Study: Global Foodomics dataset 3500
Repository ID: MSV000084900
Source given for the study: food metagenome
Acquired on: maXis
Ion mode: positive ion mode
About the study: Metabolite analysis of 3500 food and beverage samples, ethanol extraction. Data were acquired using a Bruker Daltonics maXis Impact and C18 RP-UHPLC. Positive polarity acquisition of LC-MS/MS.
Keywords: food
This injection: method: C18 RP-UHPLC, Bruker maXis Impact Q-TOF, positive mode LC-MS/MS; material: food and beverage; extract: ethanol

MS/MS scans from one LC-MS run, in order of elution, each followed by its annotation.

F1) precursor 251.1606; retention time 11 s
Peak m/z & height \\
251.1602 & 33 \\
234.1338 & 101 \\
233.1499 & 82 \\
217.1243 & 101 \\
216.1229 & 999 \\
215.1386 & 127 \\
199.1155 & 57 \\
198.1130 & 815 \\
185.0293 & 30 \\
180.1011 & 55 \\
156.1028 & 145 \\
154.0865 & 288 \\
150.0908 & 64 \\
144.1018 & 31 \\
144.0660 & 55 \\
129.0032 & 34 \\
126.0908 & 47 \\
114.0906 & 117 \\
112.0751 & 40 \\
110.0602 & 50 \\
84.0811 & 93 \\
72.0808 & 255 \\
Ion C10H23N2O5+, likely [M+H]+ of C10H22N2O5; structure open.
Assigned peaks: 72.0808: C4H10N+; 84.0811: C5H10N+; 110.0602: C6H8NO+; 112.0751: C6H10NO+; 114.0906: C6H12NO+; 126.0908: C7H12NO+; 150.0908: C9H12NO+; 154.0865: C8H12NO2+; 156.1028: C8H14NO2+; 180.1011: C10H14NO2+; 198.1130: C10H16NO3+; 215.1386: C10H19N2O3+; 216.1229: C10H18NO4+; 233.1499: C10H21N2O4+; 234.1338: C10H20NO5+; 251.1602: precursor
Chance of each structure for C10H22N2O5 [M+H]+: NCCCCNCC(=O)C(O)C(O)C(O)CO (in silico) 10%; NCCCCNCC1(O)OCC(O)C(O)C1O (in silico) 6%; NCCCCNC(C=O)C(O)C(O)C(O)CO (in silico) 4%; not listed 80%

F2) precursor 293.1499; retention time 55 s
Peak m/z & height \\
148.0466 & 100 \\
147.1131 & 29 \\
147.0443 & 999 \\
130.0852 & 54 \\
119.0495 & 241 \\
Ion C15H21N2O4+, likely [M+H]+ of C15H20N2O4; structure open.
Assigned peaks: 119.0495: C8H7O+; 147.0443: C9H7O2+
Chance of each structure for C15H20N2O4 [M+H]+: NC(CCCCNC(=O)C=Cc1ccc(O)cc1)C(=O)O (in silico) 14%; not listed 86%

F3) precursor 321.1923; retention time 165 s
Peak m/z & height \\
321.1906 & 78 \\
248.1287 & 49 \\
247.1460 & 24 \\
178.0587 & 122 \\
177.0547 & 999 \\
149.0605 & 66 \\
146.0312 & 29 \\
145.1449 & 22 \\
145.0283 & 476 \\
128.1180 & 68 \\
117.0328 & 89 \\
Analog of Feruloyl agmatine (COc1cc(C=CC(=O)NCCCCN=C(N)N)ccc1O); mass difference +14.0157, +CH2. 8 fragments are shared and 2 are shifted. So [M+H]+ of C16H24N4O3. Reads as one more CH2 (methylated form or homolog). The formula is firmer than the structure.
Assigned peaks: 117.0328: C8H5O+; 128.1180: C6H14N3+; 145.0283: C9H5O2+; 145.1449: C6H17N4+; 149.0605: C9H9O2+; 177.0547: C10H9O3+; 248.1287: C14H18NO3+; 321.1906: precursor

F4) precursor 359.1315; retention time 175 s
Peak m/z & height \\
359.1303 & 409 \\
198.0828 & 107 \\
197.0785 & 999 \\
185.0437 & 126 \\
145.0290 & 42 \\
Ion C14H24NaO9+, likely [M+Na]+ of C14H24O9; structure open.
Assigned peaks: 145.0290: C9H5O2+; 185.0437: C8H9O5+; 197.0785: C8H14NaO4+; 359.1303: precursor

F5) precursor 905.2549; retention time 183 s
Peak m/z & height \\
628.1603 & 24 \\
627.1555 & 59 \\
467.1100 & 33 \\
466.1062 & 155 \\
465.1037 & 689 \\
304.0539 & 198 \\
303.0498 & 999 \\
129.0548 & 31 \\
Ion C38H49O25+, likely [M+H]+ of C38H48O25; structure open. Class: Flavonoids.
Assigned peaks: 303.0498: C15H11O7+; 465.1037: C21H21O12+; 627.1555: C27H31O17+

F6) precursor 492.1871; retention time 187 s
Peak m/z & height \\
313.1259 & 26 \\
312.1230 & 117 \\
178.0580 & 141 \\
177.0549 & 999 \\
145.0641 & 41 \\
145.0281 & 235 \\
Ion C24H30NO10+, likely [M+H]+ of C24H29NO10; structure open.
Assigned peaks: 145.0281: C9H5O2+; 145.0641: C10H9O+; 177.0549: C10H9O3+; 312.1230: C18H18NO4+

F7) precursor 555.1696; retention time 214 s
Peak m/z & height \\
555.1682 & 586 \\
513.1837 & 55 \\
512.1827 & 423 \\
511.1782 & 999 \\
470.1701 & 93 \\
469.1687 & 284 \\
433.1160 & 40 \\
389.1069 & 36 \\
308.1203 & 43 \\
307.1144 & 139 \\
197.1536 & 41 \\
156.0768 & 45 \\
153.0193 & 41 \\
Ion C23H32NaO14+, likely [M+Na]+ of C23H32O14; structure open.
Assigned peaks: 153.0193: C7H5O4+; 197.1536: C12H21O2+; 469.1687: C20H30NaO11+; 511.1782: C22H32NaO12+; 555.1682: precursor

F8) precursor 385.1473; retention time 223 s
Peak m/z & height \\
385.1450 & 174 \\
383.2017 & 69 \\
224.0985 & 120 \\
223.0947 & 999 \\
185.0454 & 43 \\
Ion C16H26NaO9+, likely [M+Na]+ of C16H26O9; structure open.
Assigned peaks: 185.0454: C8H9O5+; 223.0947: C10H16NaO4+; 385.1450: precursor

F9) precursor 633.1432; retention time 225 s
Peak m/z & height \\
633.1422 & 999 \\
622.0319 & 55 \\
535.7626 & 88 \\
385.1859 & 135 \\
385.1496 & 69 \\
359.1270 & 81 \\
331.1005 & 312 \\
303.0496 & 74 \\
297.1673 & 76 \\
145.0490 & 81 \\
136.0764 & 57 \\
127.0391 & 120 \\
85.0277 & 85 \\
Composition C27H30NaO16+; not identified further. Class: Flavonoids.
Assigned peaks: 85.0277: C4H5O2+; 127.0391: C6H7O3+; 145.0490: C6H9O4+; 303.0496: C15H11O7+; 331.1005: C12H20NaO9+; 359.1270: C23H19O4+; 385.1496: C18H25O9+; 633.1422: precursor
Chance of each structure for C27H30O16 [M+Na]+: CC1OC(OC2C(O)C(CO)OC(Oc3cc(O)c4c(=O)c(O)c(-c5ccc(O)cc5)oc4c3O)C2O)C(O)C(O)C1O 10%; RUTIN, CC1OC(OCC2OC(Oc3c(-c4ccc(O)c(O)c4)oc4cc(O)cc(O)c4c3=O)C(O)C(O)C2O)C(O)C(O)C1O 8%; Rhodiosin, CC1OC(Oc2cc(O)c3c(=O)c(O)c(-c4ccc(O)cc4)oc3c2O)C(O)C(OC2OC(CO)C(O)C(O)C2O)C1O 6%; CC1OC(OC2C(O)C(CO)OC(Oc3cc(O)c4c(=O)c(O)c(-c5ccc(O)c(O)c5)oc4c3)C2O)C(O)C(O)C1O 4%; not listed 72%

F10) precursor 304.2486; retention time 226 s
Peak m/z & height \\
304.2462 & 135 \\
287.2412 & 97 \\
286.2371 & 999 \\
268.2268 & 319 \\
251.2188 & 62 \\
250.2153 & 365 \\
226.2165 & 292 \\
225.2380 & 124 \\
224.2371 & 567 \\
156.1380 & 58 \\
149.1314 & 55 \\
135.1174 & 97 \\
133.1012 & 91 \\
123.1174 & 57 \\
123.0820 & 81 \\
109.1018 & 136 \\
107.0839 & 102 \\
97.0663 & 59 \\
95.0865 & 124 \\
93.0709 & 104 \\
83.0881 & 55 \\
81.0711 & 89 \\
Ion C16H34NO4+, likely [M+H]+ of C16H33NO4; structure open.
Assigned peaks: 93.0709: C7H9+; 95.0865: C7H11+; 109.1018: C8H13+; 123.1174: C9H15+; 133.1012: C10H13+; 135.1174: C10H15+; 156.1380: C9H18NO+; 224.2371: C15H30N+; 226.2165: C14H28NO+; 268.2268: C16H30NO2+; 286.2371: C16H32NO3+; 304.2462: precursor

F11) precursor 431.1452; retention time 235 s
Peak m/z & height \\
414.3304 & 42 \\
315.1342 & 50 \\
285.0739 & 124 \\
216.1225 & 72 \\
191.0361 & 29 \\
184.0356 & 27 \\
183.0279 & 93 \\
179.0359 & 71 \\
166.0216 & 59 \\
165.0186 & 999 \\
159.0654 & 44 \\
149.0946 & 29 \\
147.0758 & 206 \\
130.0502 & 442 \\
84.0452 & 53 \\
Ion C21H23N2O8+, likely [M+H]+ of C21H22N2O8; structure open. Class: Flavonoids.
Assigned peaks: 84.0452: C4H6NO+; 130.0502: C5H8NO3+; 147.0758: C5H11N2O3+; 159.0654: C7H11O4+; 165.0186: C8H5O4+; 315.1342: C17H19N2O4+

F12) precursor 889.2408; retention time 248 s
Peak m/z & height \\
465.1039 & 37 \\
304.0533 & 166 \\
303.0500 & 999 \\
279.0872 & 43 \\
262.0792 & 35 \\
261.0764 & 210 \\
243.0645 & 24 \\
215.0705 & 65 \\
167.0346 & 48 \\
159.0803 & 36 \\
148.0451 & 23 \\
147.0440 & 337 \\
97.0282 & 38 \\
Composition C41H45O22+; not identified further.
Assigned peaks: 147.0440: C9H7O2+; 167.0346: C8H7O4+; 215.0705: C13H11O3+; 261.0764: C14H13O5+; 279.0872: C14H15O6+; 303.0500: C15H11O7+

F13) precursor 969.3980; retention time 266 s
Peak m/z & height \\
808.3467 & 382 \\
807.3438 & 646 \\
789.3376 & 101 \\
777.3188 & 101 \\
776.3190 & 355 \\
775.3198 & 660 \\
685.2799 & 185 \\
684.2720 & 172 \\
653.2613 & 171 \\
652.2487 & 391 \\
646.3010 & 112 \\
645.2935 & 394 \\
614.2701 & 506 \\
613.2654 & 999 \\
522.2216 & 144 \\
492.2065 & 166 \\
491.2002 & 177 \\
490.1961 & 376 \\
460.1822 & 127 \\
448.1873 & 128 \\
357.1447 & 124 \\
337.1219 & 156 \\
Ion C47H61N4O18+, likely [M+H]+ of C47H60N4O18; structure open.
Assigned peaks: 337.1219: C24H17O2+; 357.1447: C19H21N2O5+; 448.1873: C25H26N3O5+; 490.1961: C27H28N3O6+; 614.2701: C31H40N3O10+; 645.2935: C35H41N4O8+; 646.3010: C37H44NO9+; 684.2720: C28H46NO18+; 776.3190: C44H46N3O10+; 777.3188: C36H49N4O15+; 789.3376: C46H49N2O10+; 808.3467: C45H50N3O11+

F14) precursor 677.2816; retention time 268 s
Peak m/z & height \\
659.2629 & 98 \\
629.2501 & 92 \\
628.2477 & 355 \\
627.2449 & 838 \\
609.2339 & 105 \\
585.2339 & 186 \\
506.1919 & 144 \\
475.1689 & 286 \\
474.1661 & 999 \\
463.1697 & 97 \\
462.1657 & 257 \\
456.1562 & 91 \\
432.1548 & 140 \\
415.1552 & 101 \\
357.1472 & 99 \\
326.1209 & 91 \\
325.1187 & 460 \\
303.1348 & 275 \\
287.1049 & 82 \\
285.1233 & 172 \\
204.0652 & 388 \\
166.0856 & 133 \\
Ion C35H41N4O10+, likely [M+H]+ of C35H40N4O10; structure open. Class: Tetrapyrroles and derivatives.
Assigned peaks: 166.0856: C9H12NO2+; 204.0652: C11H10NO3+; 285.1233: C16H17N2O3+; 303.1348: C16H19N2O4+; 325.1187: C18H17N2O4+; 415.1552: C26H23O5+; 432.1548: C24H22N3O5+; 456.1562: C26H22N3O5+; 462.1657: C25H24N3O6+; 474.1661: C26H24N3O6+; 506.1919: C27H28N3O7+; 585.2339: C32H33N4O7+; 609.2339: C34H33N4O7+; 627.2449: C34H35N4O8+
Chance of each structure for C35H40N4O10 [M+H]+: Ep-PxB-3, COC(=O)C1C(=O)c2c([nH]c(Cc3[nH]c(C=O)c(C)c3CCO)c2C)C1c1[nH]c(C=C2NC(=O)C(C(O)CO)=C2C)c(C)c1CCC(=O)O (in silico) 11%; not listed 89%

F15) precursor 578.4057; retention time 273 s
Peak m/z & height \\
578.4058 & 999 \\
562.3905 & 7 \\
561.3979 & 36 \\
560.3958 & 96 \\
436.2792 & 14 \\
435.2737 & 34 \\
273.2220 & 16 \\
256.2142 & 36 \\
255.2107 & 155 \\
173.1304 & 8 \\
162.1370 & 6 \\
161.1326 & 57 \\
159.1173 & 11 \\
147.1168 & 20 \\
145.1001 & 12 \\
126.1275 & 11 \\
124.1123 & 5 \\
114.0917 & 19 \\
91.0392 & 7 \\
Composition C33H56NO7+; not identified further.
Assigned peaks: 91.0392: C3H7O3+; 114.0917: C6H12NO+; 126.1275: C8H16N+; 147.1168: C11H15+; 159.1173: C12H15+; 161.1326: C12H17+; 255.2107: C19H27+; 273.2220: C19H29O+; 435.2737: C25H39O6+; 560.3958: C33H54NO6+; 578.4058: precursor
